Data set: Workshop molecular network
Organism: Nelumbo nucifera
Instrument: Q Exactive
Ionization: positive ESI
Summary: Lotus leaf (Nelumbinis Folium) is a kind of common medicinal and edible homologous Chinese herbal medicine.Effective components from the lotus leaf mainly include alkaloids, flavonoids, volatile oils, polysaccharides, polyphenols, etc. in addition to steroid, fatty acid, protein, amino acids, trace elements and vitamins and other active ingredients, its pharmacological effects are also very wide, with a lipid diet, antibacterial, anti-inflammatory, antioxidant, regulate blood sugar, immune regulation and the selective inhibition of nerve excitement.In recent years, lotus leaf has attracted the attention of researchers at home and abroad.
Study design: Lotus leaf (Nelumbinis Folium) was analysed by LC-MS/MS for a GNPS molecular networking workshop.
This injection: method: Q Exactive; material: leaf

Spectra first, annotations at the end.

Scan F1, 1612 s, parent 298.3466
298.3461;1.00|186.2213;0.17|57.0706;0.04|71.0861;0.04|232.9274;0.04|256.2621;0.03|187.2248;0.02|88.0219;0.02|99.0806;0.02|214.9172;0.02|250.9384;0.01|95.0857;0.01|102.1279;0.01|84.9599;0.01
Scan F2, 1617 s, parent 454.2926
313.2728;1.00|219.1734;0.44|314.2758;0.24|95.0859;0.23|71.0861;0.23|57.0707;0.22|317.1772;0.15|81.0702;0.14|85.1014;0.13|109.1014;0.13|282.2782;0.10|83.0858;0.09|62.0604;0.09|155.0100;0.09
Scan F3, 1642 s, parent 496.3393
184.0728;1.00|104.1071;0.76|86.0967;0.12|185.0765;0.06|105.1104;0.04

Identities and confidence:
F1 (298.3466): The ion is C20H44N+.
Peak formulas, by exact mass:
  298.3461 = C20H44N+ (precursor)
  186.2213 = C12H28N+
  102.1279 = C6H16N+
  71.0861 = C5H11+
  57.0706 = C4H9+
F2 (454.2926): Lipid: LPE 16:0 (C21H44NO7P, [M+H]+).
Peak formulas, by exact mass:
  155.0100 = C3H8O5P+
  109.1014 = C8H13+
  95.0859 = C7H11+
  85.1014 = C6H13+
  83.0858 = C6H11+
  81.0702 = C6H9+
  71.0861 = C5H11+
  62.0604 = C2H8NO+
  57.0707 = C4H9+
F3 (496.3393): Fragments are those of a lysophosphatidylcholine. Mass fits LPC 16:0, C24H50NO7P, as [M+H]+.
Peak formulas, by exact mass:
  184.0728 = C5H15NO4P+
  104.1071 = C5H14NO+
  86.0967 = C5H12N+
